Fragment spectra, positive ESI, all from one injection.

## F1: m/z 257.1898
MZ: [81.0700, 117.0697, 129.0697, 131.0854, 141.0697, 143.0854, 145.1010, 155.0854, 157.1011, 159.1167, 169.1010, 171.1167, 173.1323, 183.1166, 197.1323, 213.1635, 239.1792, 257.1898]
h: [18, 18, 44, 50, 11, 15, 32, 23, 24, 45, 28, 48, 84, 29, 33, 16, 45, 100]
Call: The ion is C18H25O+. Confidence 1.00. Elutes at 348 s.
Peak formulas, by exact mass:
- m/z 81.0700 C6H9+ loss of C12H16O
- m/z 117.0697 C9H9+ loss of C9H16O
- m/z 129.0697 C10H9+ loss of C8H16O
- m/z 141.0697 C11H9+ loss of C7H16O
- m/z 143.0854 C11H11+ loss of C7H14O
- m/z 145.1010 C11H13+ loss of C7H12O
- m/z 155.0854 C12H11+ loss of C6H14O
- m/z 157.1011 C12H13+ loss of C6H12O
- m/z 159.1167 C12H15+ loss of C6H10O
- m/z 169.1010 C13H13+ loss of C5H12O
- m/z 171.1167 C13H15+ loss of C5H10O
- m/z 173.1323 C13H17+ loss of C5H8O
- m/z 183.1166 C14H15+ loss of C4H10O
- m/z 197.1323 C15H17+ loss of C3H8O
- m/z 213.1635 C16H21+ loss of C2H4O
- m/z 239.1792 C18H23+ loss of H2O
- m/z 257.1898 C18H25O+ (precursor)

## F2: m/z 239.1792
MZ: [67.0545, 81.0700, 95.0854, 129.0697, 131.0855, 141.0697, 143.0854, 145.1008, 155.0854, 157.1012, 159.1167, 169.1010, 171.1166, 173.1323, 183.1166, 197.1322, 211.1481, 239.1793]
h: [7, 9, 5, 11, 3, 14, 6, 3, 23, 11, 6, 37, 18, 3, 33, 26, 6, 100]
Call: The ion is C18H23+. Confidence 0.98. Elutes at 348 s.
Peak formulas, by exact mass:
- m/z 67.0545 C5H7+ loss of C13H16
- m/z 81.0700 C6H9+ loss of C12H14
- m/z 95.0854 C7H11+ loss of C11H12
- m/z 129.0697 C10H9+ loss of C8H14
- m/z 141.0697 C11H9+ loss of C7H14
- m/z 143.0854 C11H11+ loss of C7H12
- m/z 145.1008 C11H13+ loss of C7H10
- m/z 155.0854 C12H11+ loss of C6H12
- m/z 157.1012 C12H13+ loss of C6H10
- m/z 159.1167 C12H15+ loss of C6H8
- m/z 169.1010 C13H13+ loss of C5H10
- m/z 171.1166 C13H15+ loss of C5H8
- m/z 173.1323 C13H17+ loss of C5H6
- m/z 183.1166 C14H15+ loss of C4H8
- m/z 197.1322 C15H17+ loss of C3H6
- m/z 211.1481 C16H19+ loss of C2H4
- m/z 239.1793 C18H23+ (precursor)

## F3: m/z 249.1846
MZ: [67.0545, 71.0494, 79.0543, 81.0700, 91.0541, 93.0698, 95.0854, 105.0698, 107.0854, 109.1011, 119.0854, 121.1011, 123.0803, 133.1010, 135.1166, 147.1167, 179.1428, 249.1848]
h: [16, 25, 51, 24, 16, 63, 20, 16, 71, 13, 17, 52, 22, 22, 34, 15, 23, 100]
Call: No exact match. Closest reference: FA 18:4 ([M+H]+ 277.2162), shifted by -28.0313 (-C2H4). Likely C16H24O2, observed as [M+H]+. Probably C2H4 fewer (chain two carbons shorter); the site is not known. The link is tentative. Elutes at 348 s.
Peak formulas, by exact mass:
- m/z 67.0545 C5H7+ loss of C11H18O2
- m/z 71.0494 C4H7O+ loss of C12H18O
- m/z 79.0543 C6H7+ loss of C10H18O2
- m/z 81.0700 C6H9+ loss of C10H16O2
- m/z 91.0541 C7H7+ loss of C9H18O2
- m/z 93.0698 C7H9+ loss of C9H16O2
- m/z 95.0854 C7H11+ loss of C9H14O2
- m/z 105.0698 C8H9+ loss of C8H16O2
- m/z 107.0854 C8H11+ loss of C8H14O2
- m/z 109.1011 C8H13+ loss of C8H12O2
- m/z 119.0854 C9H11+ loss of C7H14O2
- m/z 121.1011 C9H13+ loss of C7H12O2
- m/z 123.0803 C8H11O+ loss of C8H14O
- m/z 133.1010 C10H13+ loss of C6H12O2
- m/z 135.1166 C10H15+ loss of C6H10O2
- m/z 147.1167 C11H15+ loss of C5H10O2
- m/z 249.1848 C16H25O2+ (precursor)

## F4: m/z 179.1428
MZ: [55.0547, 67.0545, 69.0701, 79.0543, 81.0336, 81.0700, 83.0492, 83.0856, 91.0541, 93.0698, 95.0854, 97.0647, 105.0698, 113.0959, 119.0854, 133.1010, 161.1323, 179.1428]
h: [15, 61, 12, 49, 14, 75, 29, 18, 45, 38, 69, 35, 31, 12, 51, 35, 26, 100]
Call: The ion is C12H19O+. Confidence 1.00. Elutes at 349 s.
Peak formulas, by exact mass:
- m/z 55.0547 C4H7+ loss of C8H12O
- m/z 67.0545 C5H7+ loss of C7H12O
- m/z 69.0701 C5H9+ loss of C7H10O
- m/z 79.0543 C6H7+ loss of C6H12O
- m/z 81.0336 C5H5O+ loss of C7H14
- m/z 81.0700 C6H9+ loss of C6H10O
- m/z 83.0492 C5H7O+ loss of C7H12
- m/z 83.0856 C6H11+ loss of C6H8O
- m/z 91.0541 C7H7+ loss of C5H12O
- m/z 93.0698 C7H9+ loss of C5H10O
- m/z 95.0854 C7H11+ loss of C5H8O
- m/z 97.0647 C6H9O+ loss of C6H10
- m/z 105.0698 C8H9+ loss of C4H10O
- m/z 113.0959 C7H13O+ loss of C5H6
- m/z 119.0854 C9H11+ loss of C3H8O
- m/z 133.1010 C10H13+ loss of C2H6O
- m/z 161.1323 C12H17+ loss of H2O
- m/z 179.1428 C12H19O+ (precursor)

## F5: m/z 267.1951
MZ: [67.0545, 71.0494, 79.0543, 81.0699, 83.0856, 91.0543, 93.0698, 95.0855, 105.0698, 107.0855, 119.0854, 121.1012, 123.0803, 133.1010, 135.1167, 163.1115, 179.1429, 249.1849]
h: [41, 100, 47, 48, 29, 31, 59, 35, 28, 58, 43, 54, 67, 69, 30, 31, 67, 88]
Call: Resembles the [M+H-2H2O]+ spectrum of FA 18:2;O3 (m/z 293.2111); the precursor differs by -C2H2. That gives C16H27O3+. The link is tentative. Elutes at 350 s.
Peak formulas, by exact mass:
- m/z 67.0545 C5H7+
- m/z 71.0494 C4H7O+ loss of C12H20O2
- m/z 79.0543 C6H7+ loss of C10H20O3
- m/z 81.0699 C6H9+ loss of C10H18O3
- m/z 83.0856 C6H11+ loss of C10H16O3
- m/z 91.0543 C7H7+ loss of C9H20O3
- m/z 93.0698 C7H9+ loss of C9H18O3
- m/z 95.0855 C7H11+ loss of C9H16O3
- m/z 105.0698 C8H9+ loss of C8H18O3
- m/z 107.0855 C8H11+ loss of C8H16O3
- m/z 119.0854 C9H11+ loss of C7H16O3
- m/z 121.1012 C9H13+ loss of C7H14O3
- m/z 123.0803 C8H11O+ loss of C8H16O2
- m/z 133.1010 C10H13+ loss of C6H14O3
- m/z 135.1167 C10H15+ loss of C6H12O3
- m/z 163.1115 C11H15O+ loss of C5H12O2
- m/z 249.1849 C16H25O2+ loss of H2O

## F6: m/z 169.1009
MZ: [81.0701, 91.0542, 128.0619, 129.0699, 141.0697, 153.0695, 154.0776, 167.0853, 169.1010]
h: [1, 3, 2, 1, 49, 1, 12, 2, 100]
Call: The ion is C13H13+. Confidence 1.00. Elutes at 352 s.
Peak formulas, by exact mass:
- m/z 91.0542 C7H7+ loss of C6H6
- m/z 141.0697 C11H9+ loss of C2H4
- m/z 154.0776 C12H10+•
- m/z 169.1010 C13H13+ (precursor)

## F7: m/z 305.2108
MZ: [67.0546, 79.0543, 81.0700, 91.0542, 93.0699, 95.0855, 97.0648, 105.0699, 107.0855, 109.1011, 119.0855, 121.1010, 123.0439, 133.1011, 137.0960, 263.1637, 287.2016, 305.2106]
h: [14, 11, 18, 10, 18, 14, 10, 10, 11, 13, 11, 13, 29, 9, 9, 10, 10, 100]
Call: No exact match. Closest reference: FA 18:3;O2 ([M+H-H2O]+ 293.2111), shifted by +12.0000 (+C). That gives C19H29O3+. The formula is firmer than the structure. Elutes at 352 s.
Peak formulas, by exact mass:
- m/z 67.0546 C5H7+
- m/z 79.0543 C6H7+
- m/z 81.0700 C6H9+
- m/z 91.0542 C7H7+
- m/z 93.0699 C7H9+
- m/z 95.0855 C7H11+
- m/z 97.0648 C6H9O+
- m/z 105.0699 C8H9+
- m/z 107.0855 C8H11+ loss of C11H18O3
- m/z 109.1011 C8H13+ loss of C11H16O3
- m/z 119.0855 C9H11+ loss of C10H18O3
- m/z 121.1010 C9H13+ loss of C10H16O3
- m/z 133.1011 C10H13+ loss of C9H16O3
- m/z 137.0960 C9H13O+ loss of C10H16O2
- m/z 305.2106 C19H29O3+ (precursor)

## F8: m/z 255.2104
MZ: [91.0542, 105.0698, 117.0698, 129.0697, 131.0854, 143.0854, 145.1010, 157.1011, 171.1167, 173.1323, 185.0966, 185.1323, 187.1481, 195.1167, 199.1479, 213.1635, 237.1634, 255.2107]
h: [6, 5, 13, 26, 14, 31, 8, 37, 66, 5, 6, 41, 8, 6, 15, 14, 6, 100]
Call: The ion is C19H27+. Confidence 0.99. Elutes at 354 s.
Peak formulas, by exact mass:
- m/z 91.0542 C7H7+ loss of C12H20
- m/z 105.0698 C8H9+ loss of C11H18
- m/z 117.0698 C9H9+ loss of C10H18
- m/z 129.0697 C10H9+ loss of C9H18
- m/z 143.0854 C11H11+ loss of C8H16
- m/z 145.1010 C11H13+ loss of C8H14
- m/z 157.1011 C12H13+ loss of C7H14
- m/z 171.1167 C13H15+ loss of C6H12
- m/z 173.1323 C13H17+ loss of C6H10
- m/z 185.1323 C14H17+ loss of C5H10
- m/z 187.1481 C14H19+ loss of C5H8
- m/z 199.1479 C15H19+ loss of C4H8
- m/z 213.1635 C16H21+ loss of C3H6
- m/z 255.2107 C19H27+ (precursor)

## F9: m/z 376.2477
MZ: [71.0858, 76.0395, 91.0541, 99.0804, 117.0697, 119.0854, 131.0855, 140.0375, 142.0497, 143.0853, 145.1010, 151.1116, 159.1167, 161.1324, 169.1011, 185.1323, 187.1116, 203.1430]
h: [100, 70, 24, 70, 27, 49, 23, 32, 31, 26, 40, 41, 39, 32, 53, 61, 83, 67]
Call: Ion formula probably C22H34NO4+. Confidence 0.80. Elutes at 355 s.
Peak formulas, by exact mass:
- m/z 71.0858 C5H11+
- m/z 76.0395 C2H6NO2+
- m/z 91.0541 C7H7+
- m/z 99.0804 C6H11O+
- m/z 117.0697 C9H9+
- m/z 119.0854 C9H11+
- m/z 142.0497 C6H8NO3+
- m/z 143.0853 C11H11+
- m/z 145.1010 C11H13+
- m/z 151.1116 C10H15O+
- m/z 159.1167 C12H15+
- m/z 161.1324 C12H17+
- m/z 169.1011 C13H13+
- m/z 185.1323 C14H17+ loss of C8H17NO4
- m/z 187.1116 C13H15O+ loss of C9H19NO3
- m/z 203.1430 C14H19O+ loss of C8H15NO3

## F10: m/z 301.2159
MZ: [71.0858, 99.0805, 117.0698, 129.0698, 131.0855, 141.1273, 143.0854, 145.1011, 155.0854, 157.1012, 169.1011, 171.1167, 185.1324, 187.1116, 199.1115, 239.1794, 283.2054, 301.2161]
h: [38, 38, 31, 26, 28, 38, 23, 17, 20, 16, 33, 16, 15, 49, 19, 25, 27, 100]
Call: The ion is C20H29O2+. Confidence 0.99. Elutes at 355 s.
Peak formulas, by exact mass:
- m/z 71.0858 C5H11+
- m/z 99.0805 C6H11O+
- m/z 117.0698 C9H9+ loss of C11H20O2
- m/z 129.0698 C10H9+ loss of C10H20O2
- m/z 141.1273 C9H17O+ loss of C11H12O
- m/z 143.0854 C11H11+ loss of C9H18O2
- m/z 145.1011 C11H13+ loss of C9H16O2
- m/z 155.0854 C12H11+ loss of C8H18O2
- m/z 157.1012 C12H13+ loss of C8H16O2
- m/z 169.1011 C13H13+ loss of C7H16O2
- m/z 171.1167 C13H15+ loss of C7H14O2
- m/z 185.1324 C14H17+ loss of C6H12O2
- m/z 187.1116 C13H15O+ loss of C7H14O
- m/z 199.1115 C14H15O+ loss of C6H14O
- m/z 239.1794 C18H23+ loss of C2H6O2
- m/z 283.2054 C20H27O+ loss of H2O
- m/z 301.2161 C20H29O2+ (precursor)

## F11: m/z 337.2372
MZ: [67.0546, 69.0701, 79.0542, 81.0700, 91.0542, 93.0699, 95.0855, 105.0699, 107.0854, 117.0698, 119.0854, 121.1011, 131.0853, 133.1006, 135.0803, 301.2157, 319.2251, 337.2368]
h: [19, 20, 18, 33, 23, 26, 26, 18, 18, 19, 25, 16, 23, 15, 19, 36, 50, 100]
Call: The ion is C20H33O4+. Confidence 1.00. Elutes at 356 s.
Peak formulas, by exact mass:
- m/z 67.0546 C5H7+
- m/z 69.0701 C5H9+
- m/z 79.0542 C6H7+
- m/z 81.0700 C6H9+
- m/z 91.0542 C7H7+
- m/z 93.0699 C7H9+
- m/z 95.0855 C7H11+
- m/z 105.0699 C8H9+
- m/z 107.0854 C8H11+
- m/z 117.0698 C9H9+
- m/z 119.0854 C9H11+
- m/z 121.1011 C9H13+
- m/z 133.1006 C10H13+
- m/z 135.0803 C9H11O+
- m/z 301.2157 C20H29O2+ loss of 2 H2O
- m/z 319.2251 C20H31O3+ loss of H2O
- m/z 337.2368 C20H33O4+ (precursor)

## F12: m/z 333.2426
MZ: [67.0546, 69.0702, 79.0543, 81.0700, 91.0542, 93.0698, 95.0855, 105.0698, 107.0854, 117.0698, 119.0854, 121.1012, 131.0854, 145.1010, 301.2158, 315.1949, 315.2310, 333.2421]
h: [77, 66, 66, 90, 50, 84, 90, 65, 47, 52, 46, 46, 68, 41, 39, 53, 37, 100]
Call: The ion is C21H33O3+. Confidence 1.00. Elutes at 356 s.
Peak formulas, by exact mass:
- m/z 67.0546 C5H7+
- m/z 69.0702 C5H9+
- m/z 79.0543 C6H7+
- m/z 81.0700 C6H9+
- m/z 91.0542 C7H7+
- m/z 93.0698 C7H9+
- m/z 95.0855 C7H11+
- m/z 105.0698 C8H9+
- m/z 107.0854 C8H11+
- m/z 117.0698 C9H9+
- m/z 119.0854 C9H11+
- m/z 121.1012 C9H13+
- m/z 145.1010 C11H13+ loss of C10H20O3
- m/z 301.2158 C20H29O2+ loss of CH4O
- m/z 315.2310 C21H31O2+ loss of H2O
- m/z 333.2421 C21H33O3+ (precursor)

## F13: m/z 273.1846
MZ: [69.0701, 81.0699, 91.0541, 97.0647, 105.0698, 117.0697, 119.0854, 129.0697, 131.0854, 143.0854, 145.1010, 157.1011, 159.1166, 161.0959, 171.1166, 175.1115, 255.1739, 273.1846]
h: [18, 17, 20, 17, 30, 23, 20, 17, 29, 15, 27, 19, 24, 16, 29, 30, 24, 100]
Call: The ion is C18H25O2+. Confidence 1.00. Elutes at 360 s.
Peak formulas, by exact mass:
- m/z 69.0701 C5H9+
- m/z 81.0699 C6H9+ loss of C12H16O2
- m/z 91.0541 C7H7+ loss of C11H18O2
- m/z 97.0647 C6H9O+ loss of C12H16O
- m/z 105.0698 C8H9+ loss of C10H16O2
- m/z 117.0697 C9H9+ loss of C9H16O2
- m/z 119.0854 C9H11+ loss of C9H14O2
- m/z 129.0697 C10H9+ loss of C8H16O2
- m/z 143.0854 C11H11+ loss of C7H14O2
- m/z 145.1010 C11H13+ loss of C7H12O2
- m/z 157.1011 C12H13+ loss of C6H12O2
- m/z 159.1166 C12H15+ loss of C6H10O2
- m/z 161.0959 C11H13O+ loss of C7H12O
- m/z 171.1166 C13H15+ loss of C5H10O2
- m/z 175.1115 C12H15O+ loss of C6H10O
- m/z 255.1739 C18H23O+ loss of H2O
- m/z 273.1846 C18H25O2+ (precursor)

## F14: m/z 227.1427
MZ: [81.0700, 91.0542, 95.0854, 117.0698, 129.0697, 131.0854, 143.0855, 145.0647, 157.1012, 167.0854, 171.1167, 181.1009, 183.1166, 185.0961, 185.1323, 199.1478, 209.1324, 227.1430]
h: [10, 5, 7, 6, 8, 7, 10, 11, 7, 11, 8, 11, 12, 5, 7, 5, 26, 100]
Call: The ion is C16H19O+. Confidence 1.00. Elutes at 362 s.
Peak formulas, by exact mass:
- m/z 81.0700 C6H9+ loss of C10H10O
- m/z 91.0542 C7H7+ loss of C9H12O
- m/z 95.0854 C7H11+ loss of C9H8O
- m/z 117.0698 C9H9+ loss of C7H10O
- m/z 129.0697 C10H9+ loss of C6H10O
- m/z 143.0855 C11H11+ loss of C5H8O
- m/z 145.0647 C10H9O+ loss of C6H10
- m/z 157.1012 C12H13+ loss of C4H6O
- m/z 167.0854 C13H11+ loss of C3H8O
- m/z 171.1167 C13H15+ loss of C3H4O
- m/z 181.1009 C14H13+ loss of C2H6O
- m/z 183.1166 C14H15+ loss of C2H4O
- m/z 185.0961 C13H13O+ loss of C3H6
- m/z 185.1323 C14H17+ loss of C2H2O
- m/z 199.1478 C15H19+ loss of CO
- m/z 209.1324 C16H17+ loss of H2O
- m/z 227.1430 C16H19O+ (precursor)

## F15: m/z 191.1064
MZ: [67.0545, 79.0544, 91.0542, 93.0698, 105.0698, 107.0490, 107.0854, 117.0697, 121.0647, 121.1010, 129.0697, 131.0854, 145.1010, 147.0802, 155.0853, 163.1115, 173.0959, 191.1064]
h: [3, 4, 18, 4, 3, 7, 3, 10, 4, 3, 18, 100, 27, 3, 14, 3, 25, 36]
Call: The ion is C12H15O2+. Confidence 1.00. Elutes at 364 s.
Peak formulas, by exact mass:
- m/z 79.0544 C6H7+ loss of C6H8O2
- m/z 91.0542 C7H7+ loss of C5H8O2
- m/z 107.0490 C7H7O+ loss of C5H8O
- m/z 117.0697 C9H9+ loss of C3H6O2
- m/z 121.0647 C8H9O+ loss of C4H6O
- m/z 129.0697 C10H9+ loss of C2H6O2
- m/z 145.1010 C11H13+ loss of CH2O2
- m/z 155.0853 C12H11+ loss of 2 H2O
- m/z 173.0959 C12H13O+ loss of H2O
- m/z 191.1064 C12H15O2+ (precursor)
Candidates, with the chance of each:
- CCC=Cc1oc(O)c2c1CCC=C2 as [M+H]+ 9%
- O=C1CC2CCC(=O)C2CC=CCCO1 as [M+H-H2O]+ 5%
- O=C(O)CCCCCCC1=CC=CC1=O as [M+H-H2O]+ (in silico) 4%
- none of these 82%

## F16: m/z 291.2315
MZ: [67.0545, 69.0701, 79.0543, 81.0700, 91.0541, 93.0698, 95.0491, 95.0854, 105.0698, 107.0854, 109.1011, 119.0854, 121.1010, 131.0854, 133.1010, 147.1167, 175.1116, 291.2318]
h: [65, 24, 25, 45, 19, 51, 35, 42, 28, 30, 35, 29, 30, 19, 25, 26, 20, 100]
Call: The ion is C19H31O2+. Confidence 1.00. Elutes at 364 s.
Peak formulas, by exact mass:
- m/z 67.0545 C5H7+
- m/z 69.0701 C5H9+
- m/z 79.0543 C6H7+
- m/z 81.0700 C6H9+
- m/z 91.0541 C7H7+
- m/z 93.0698 C7H9+ loss of C12H22O2
- m/z 95.0491 C6H7O+ loss of C13H24O
- m/z 95.0854 C7H11+ loss of C12H20O2
- m/z 105.0698 C8H9+ loss of C11H22O2
- m/z 107.0854 C8H11+ loss of C11H20O2
- m/z 109.1011 C8H13+ loss of C11H18O2
- m/z 119.0854 C9H11+ loss of C10H20O2
- m/z 121.1010 C9H13+ loss of C10H18O2
- m/z 133.1010 C10H13+ loss of C9H18O2
- m/z 147.1167 C11H15+ loss of C8H16O2
- m/z 175.1116 C12H15O+ loss of C7H16O
- m/z 291.2318 C19H31O2+ (precursor)

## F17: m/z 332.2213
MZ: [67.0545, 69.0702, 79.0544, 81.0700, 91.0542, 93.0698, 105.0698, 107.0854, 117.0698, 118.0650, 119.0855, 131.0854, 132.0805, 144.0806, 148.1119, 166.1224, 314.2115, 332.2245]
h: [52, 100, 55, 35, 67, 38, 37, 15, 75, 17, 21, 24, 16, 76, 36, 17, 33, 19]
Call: The ion is C20H30NO3+. Confidence 1.00. Elutes at 365 s.
Peak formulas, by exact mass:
- m/z 67.0545 C5H7+
- m/z 69.0702 C5H9+
- m/z 79.0544 C6H7+
- m/z 81.0700 C6H9+
- m/z 91.0542 C7H7+
- m/z 93.0698 C7H9+
- m/z 105.0698 C8H9+
- m/z 107.0854 C8H11+
- m/z 117.0698 C9H9+
- m/z 118.0650 C8H8N+
- m/z 119.0855 C9H11+
- m/z 132.0805 C9H10N+
- m/z 144.0806 C10H10N+ loss of C10H20O3
- m/z 148.1119 C10H14N+ loss of C10H16O3
- m/z 166.1224 C10H16NO+ loss of C10H14O2
- m/z 314.2115 C20H28NO2+ loss of H2O
- m/z 332.2245 C20H30NO3+ (precursor)

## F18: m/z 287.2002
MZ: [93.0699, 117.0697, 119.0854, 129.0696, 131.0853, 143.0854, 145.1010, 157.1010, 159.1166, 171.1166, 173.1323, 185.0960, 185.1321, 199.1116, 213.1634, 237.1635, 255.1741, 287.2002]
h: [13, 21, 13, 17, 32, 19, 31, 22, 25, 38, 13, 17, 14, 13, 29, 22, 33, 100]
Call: The ion is C19H27O2+. Confidence 1.00. Elutes at 366 s.
Peak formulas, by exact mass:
- m/z 93.0699 C7H9+ loss of C12H18O2
- m/z 117.0697 C9H9+ loss of C10H18O2
- m/z 119.0854 C9H11+ loss of C10H16O2
- m/z 129.0696 C10H9+ loss of C9H18O2
- m/z 143.0854 C11H11+ loss of C8H16O2
- m/z 145.1010 C11H13+ loss of C8H14O2
- m/z 157.1010 C12H13+ loss of C7H14O2
- m/z 159.1166 C12H15+ loss of C7H12O2
- m/z 171.1166 C13H15+ loss of C6H12O2
- m/z 173.1323 C13H17+ loss of C6H10O2
- m/z 185.0960 C13H13O+ loss of C6H14O
- m/z 185.1321 C14H17+ loss of C5H10O2
- m/z 199.1116 C14H15O+ loss of C5H12O
- m/z 213.1634 C16H21+ loss of C3H6O2
- m/z 237.1635 C18H21+ loss of CH6O2
- m/z 255.1741 C18H23O+ loss of CH4O
- m/z 287.2002 C19H27O2+ (precursor)

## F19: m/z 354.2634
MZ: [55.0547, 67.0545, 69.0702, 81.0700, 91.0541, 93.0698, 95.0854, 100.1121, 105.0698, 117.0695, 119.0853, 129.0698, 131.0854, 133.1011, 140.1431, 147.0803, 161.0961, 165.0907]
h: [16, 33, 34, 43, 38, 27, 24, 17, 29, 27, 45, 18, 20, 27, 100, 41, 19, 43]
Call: The ion is C20H36NO4+. Confidence 1.00. Elutes at 367 s.
Peak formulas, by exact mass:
- m/z 55.0547 C4H7+
- m/z 67.0545 C5H7+
- m/z 69.0702 C5H9+
- m/z 81.0700 C6H9+
- m/z 91.0541 C7H7+
- m/z 93.0698 C7H9+
- m/z 95.0854 C7H11+
- m/z 105.0698 C8H9+
- m/z 117.0695 C9H9+
- m/z 119.0853 C9H11+
- m/z 129.0698 C10H9+
- m/z 133.1011 C10H13+
- m/z 147.0803 C10H11O+
- m/z 161.0961 C11H13O+ loss of C9H23NO3
- m/z 165.0907 C10H13O2+ loss of C10H23NO2

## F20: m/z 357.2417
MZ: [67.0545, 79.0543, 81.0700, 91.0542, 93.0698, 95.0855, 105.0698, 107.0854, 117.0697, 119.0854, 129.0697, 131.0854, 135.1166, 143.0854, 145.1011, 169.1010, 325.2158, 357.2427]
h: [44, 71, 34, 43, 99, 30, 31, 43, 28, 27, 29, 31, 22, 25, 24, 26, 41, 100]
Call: The ion is C23H33O3+. Confidence 1.00. Elutes at 367 s.
Peak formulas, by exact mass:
- m/z 67.0545 C5H7+
- m/z 79.0543 C6H7+
- m/z 81.0700 C6H9+
- m/z 91.0542 C7H7+
- m/z 93.0698 C7H9+
- m/z 95.0855 C7H11+
- m/z 105.0698 C8H9+
- m/z 107.0854 C8H11+
- m/z 117.0697 C9H9+
- m/z 119.0854 C9H11+
- m/z 129.0697 C10H9+
- m/z 135.1166 C10H15+
- m/z 143.0854 C11H11+
- m/z 145.1011 C11H13+
- m/z 169.1010 C13H13+ loss of C10H20O3
- m/z 325.2158 C22H29O2+ loss of CH4O
- m/z 357.2427 C23H33O3+ (precursor)

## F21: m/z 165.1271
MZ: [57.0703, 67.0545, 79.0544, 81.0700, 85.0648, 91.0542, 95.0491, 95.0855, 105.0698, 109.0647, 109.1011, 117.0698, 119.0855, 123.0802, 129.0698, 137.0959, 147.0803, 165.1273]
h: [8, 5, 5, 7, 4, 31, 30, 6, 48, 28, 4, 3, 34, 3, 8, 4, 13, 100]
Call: The ion is C11H17O+. Confidence 1.00. Elutes at 368 s.
Peak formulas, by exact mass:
- m/z 57.0703 C4H9+ loss of C7H8O
- m/z 67.0545 C5H7+ loss of C6H10O
- m/z 79.0544 C6H7+ loss of C5H10O
- m/z 81.0700 C6H9+ loss of C5H8O
- m/z 85.0648 C5H9O+ loss of C6H8
- m/z 91.0542 C7H7+ loss of C4H10O
- m/z 95.0491 C6H7O+ loss of C5H10
- m/z 95.0855 C7H11+ loss of C4H6O
- m/z 105.0698 C8H9+ loss of C3H8O
- m/z 109.0647 C7H9O+ loss of C4H8
- m/z 109.1011 C8H13+ loss of C3H4O
- m/z 117.0698 C9H9+ loss of C2H8O
- m/z 119.0855 C9H11+ loss of C2H6O
- m/z 123.0802 C8H11O+ loss of C3H6
- m/z 137.0959 C9H13O+ loss of C2H4
- m/z 165.1273 C11H17O+ (precursor)

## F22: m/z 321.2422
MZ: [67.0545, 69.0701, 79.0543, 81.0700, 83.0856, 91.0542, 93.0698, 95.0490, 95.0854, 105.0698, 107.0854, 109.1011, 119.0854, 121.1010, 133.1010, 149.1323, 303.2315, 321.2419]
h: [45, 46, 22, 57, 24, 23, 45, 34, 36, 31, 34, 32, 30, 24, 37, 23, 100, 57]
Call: Likely formula C20H32O3 ([M+H]+, ion C20H33O3+). Confidence 0.80. Elutes at 369 s.
Peak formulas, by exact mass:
- m/z 67.0545 C5H7+
- m/z 69.0701 C5H9+
- m/z 79.0543 C6H7+
- m/z 81.0700 C6H9+
- m/z 83.0856 C6H11+
- m/z 91.0542 C7H7+
- m/z 93.0698 C7H9+
- m/z 95.0490 C6H7O+
- m/z 95.0854 C7H11+
- m/z 105.0698 C8H9+
- m/z 107.0854 C8H11+
- m/z 109.1011 C8H13+
- m/z 119.0854 C9H11+
- m/z 121.1010 C9H13+
- m/z 133.1010 C10H13+ loss of C10H20O3
- m/z 149.1323 C11H17+ loss of C9H16O3
- m/z 303.2315 C20H31O2+ loss of H2O
- m/z 321.2419 C20H33O3+ (precursor)

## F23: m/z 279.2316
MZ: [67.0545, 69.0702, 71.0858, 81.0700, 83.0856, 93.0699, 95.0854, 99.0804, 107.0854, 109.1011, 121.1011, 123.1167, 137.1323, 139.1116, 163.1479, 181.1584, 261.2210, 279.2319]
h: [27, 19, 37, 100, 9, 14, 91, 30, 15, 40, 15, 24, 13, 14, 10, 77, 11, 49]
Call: The ion is C18H31O2+. Confidence 1.00. Elutes at 369 s.
Peak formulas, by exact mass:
- m/z 67.0545 C5H7+
- m/z 69.0702 C5H9+
- m/z 71.0858 C5H11+
- m/z 81.0700 C6H9+ loss of C12H22O2
- m/z 83.0856 C6H11+ loss of C12H20O2
- m/z 93.0699 C7H9+ loss of C11H22O2
- m/z 95.0854 C7H11+ loss of C11H20O2
- m/z 99.0804 C6H11O+ loss of C12H20O
- m/z 107.0854 C8H11+ loss of C10H20O2
- m/z 109.1011 C8H13+ loss of C10H18O2
- m/z 121.1011 C9H13+ loss of C9H18O2
- m/z 123.1167 C9H15+ loss of C9H16O2
- m/z 137.1323 C10H17+ loss of C8H14O2
- m/z 139.1116 C9H15O+ loss of C9H16O
- m/z 163.1479 C12H19+ loss of C6H12O2
- m/z 181.1584 C12H21O+ loss of C6H10O
- m/z 261.2210 C18H29O+ loss of H2O
- m/z 279.2319 C18H31O2+ (precursor)

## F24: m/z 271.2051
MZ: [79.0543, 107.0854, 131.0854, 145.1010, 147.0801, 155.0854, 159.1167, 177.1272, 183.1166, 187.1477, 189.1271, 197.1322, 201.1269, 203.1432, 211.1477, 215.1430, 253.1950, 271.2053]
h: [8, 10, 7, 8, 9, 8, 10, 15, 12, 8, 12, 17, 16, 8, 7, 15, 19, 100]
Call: The ion is C19H27O+. Confidence 0.99. Elutes at 369 s.
Peak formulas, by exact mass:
- m/z 79.0543 C6H7+ loss of C13H20O
- m/z 107.0854 C8H11+ loss of C11H16O
- m/z 145.1010 C11H13+ loss of C8H14O
- m/z 147.0801 C10H11O+ loss of C9H16
- m/z 155.0854 C12H11+ loss of C7H16O
- m/z 159.1167 C12H15+ loss of C7H12O
- m/z 177.1272 C12H17O+ loss of C7H10
- m/z 183.1166 C14H15+ loss of C5H12O
- m/z 187.1477 C14H19+ loss of C5H8O
- m/z 189.1271 C13H17O+ loss of C6H10
- m/z 197.1322 C15H17+ loss of C4H10O
- m/z 201.1269 C14H17O+ loss of C5H10
- m/z 203.1432 C14H19O+ loss of C5H8
- m/z 211.1477 C16H19+ loss of C3H8O
- m/z 215.1430 C15H19O+ loss of C4H8
- m/z 253.1950 C19H25+ loss of H2O
- m/z 271.2053 C19H27O+ (precursor)

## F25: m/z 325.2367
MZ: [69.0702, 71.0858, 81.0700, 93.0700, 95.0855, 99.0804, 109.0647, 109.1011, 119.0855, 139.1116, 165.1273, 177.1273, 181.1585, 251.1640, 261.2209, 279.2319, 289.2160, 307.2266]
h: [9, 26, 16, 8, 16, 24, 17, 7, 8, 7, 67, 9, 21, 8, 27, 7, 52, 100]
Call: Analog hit: FA 18:2;O | [M+H]+ | delta +27.9949 | +CO. So [M+H]+ of C19H32O4. The formula is firmer than the structure. Elutes at 370 s.
Peak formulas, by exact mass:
- m/z 81.0700 C6H9+
- m/z 93.0700 C7H9+
- m/z 95.0855 C7H11+
- m/z 99.0804 C6H11O+
- m/z 109.0647 C7H9O+
- m/z 109.1011 C8H13+
- m/z 119.0855 C9H11+
- m/z 139.1116 C9H15O+ loss of C10H18O3
- m/z 165.1273 C11H17O+ loss of C8H16O3
- m/z 177.1273 C12H17O+ loss of C7H16O3
- m/z 181.1585 C12H21O+ loss of C7H12O3
- m/z 251.1640 C15H23O3+ loss of C4H10O
- m/z 261.2209 C18H29O+ loss of CH2O2 + H2O
- m/z 279.2319 C18H31O2+ loss of CH2O2
- m/z 289.2160 C19H29O2+ loss of 2 H2O
- m/z 307.2266 C19H31O3+ loss of H2O

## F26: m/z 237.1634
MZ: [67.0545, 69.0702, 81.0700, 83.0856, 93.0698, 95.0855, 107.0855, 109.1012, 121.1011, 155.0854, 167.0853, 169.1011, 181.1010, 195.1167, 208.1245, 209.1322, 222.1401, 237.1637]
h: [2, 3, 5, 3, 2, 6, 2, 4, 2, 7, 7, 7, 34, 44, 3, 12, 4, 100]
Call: The ion is C18H21+. Confidence 1.00. Elutes at 370 s.
Peak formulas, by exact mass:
- m/z 67.0545 C5H7+ loss of C13H14
- m/z 69.0702 C5H9+ loss of C13H12
- m/z 81.0700 C6H9+ loss of C12H12
- m/z 83.0856 C6H11+ loss of C12H10
- m/z 93.0698 C7H9+ loss of C11H12
- m/z 95.0855 C7H11+ loss of C11H10
- m/z 107.0855 C8H11+ loss of C10H10
- m/z 109.1012 C8H13+ loss of C10H8
- m/z 121.1011 C9H13+ loss of C9H8
- m/z 155.0854 C12H11+ loss of C6H10
- m/z 167.0853 C13H11+ loss of C5H10
- m/z 169.1011 C13H13+ loss of C5H8
- m/z 181.1010 C14H13+ loss of C4H8
- m/z 195.1167 C15H15+ loss of C3H6
- m/z 209.1322 C16H17+ loss of C2H4
- m/z 237.1637 C18H21+ (precursor)

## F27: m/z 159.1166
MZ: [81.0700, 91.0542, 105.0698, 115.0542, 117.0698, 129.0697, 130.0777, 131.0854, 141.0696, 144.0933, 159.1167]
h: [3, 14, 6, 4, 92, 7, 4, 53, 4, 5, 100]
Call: The ion is C12H15+. Confidence 1.00. Elutes at 371 s.
Peak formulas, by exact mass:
- m/z 91.0542 C7H7+ loss of C5H8
- m/z 105.0698 C8H9+ loss of C4H6
- m/z 117.0698 C9H9+ loss of C3H6
- m/z 129.0697 C10H9+ loss of C2H6
- m/z 159.1167 C12H15+ (precursor)

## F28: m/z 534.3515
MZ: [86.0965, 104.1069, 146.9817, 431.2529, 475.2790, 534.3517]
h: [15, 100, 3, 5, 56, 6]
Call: Likely formula C25H54NO7P ([M+Na]+, ion C25H54NNaO7P+). Class: Glycerophospholipids. Confidence 0.99. Elutes at 372 s.
Peak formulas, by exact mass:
- m/z 86.0965 C5H12N+
- m/z 104.1069 C5H14NO+
- m/z 431.2529 C20H41NaO6P+ loss of C5H13NO
- m/z 475.2790 C22H45NaO7P+ loss of C3H9N
- m/z 534.3517 C25H54NNaO7P+ (precursor)
Candidates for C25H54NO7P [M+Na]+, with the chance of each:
- 1-O-(2-methoxyhexadecyl)-glycerol-3-phosphocholine, CCCCCCCCCCCCCCC(COCC(O)COP(=O)([O-])OCC[N+](C)(C)C)OC 30%
- CCCCCCCCCCCCCCCC(C)(O)OCC(O)COP(=O)([O-])OCC[N+](C)(C)C 6%
- CCCCCCCCCCCCCCC(O)COCC(COP(=O)([O-])OCC[N+](C)(C)C)OC 6%
- none of these 58%

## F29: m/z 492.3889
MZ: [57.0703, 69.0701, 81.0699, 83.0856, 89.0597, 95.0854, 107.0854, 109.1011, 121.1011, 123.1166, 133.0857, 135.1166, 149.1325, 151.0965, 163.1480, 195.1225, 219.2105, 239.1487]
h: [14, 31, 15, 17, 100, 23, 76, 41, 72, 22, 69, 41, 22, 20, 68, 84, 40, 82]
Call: Likely formula C26H50O7 ([M+NH4]+, ion C26H54NO7+). Confidence 0.93. Elutes at 373 s.
Peak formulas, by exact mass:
- m/z 57.0703 C4H9+
- m/z 69.0701 C5H9+
- m/z 81.0699 C6H9+
- m/z 83.0856 C6H11+
- m/z 95.0854 C7H11+
- m/z 107.0854 C8H11+
- m/z 109.1011 C8H13+
- m/z 121.1011 C9H13+
- m/z 123.1166 C9H15+
- m/z 135.1166 C10H15+
- m/z 149.1325 C11H17+
- m/z 151.0965 C6H15O4+
- m/z 163.1480 C12H19+
- m/z 195.1225 C8H19O5+
- m/z 219.2105 C16H27+
- m/z 239.1487 C10H23O6+

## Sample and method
Source given for the study: environmental samples
MS platform: Q Exactive
Study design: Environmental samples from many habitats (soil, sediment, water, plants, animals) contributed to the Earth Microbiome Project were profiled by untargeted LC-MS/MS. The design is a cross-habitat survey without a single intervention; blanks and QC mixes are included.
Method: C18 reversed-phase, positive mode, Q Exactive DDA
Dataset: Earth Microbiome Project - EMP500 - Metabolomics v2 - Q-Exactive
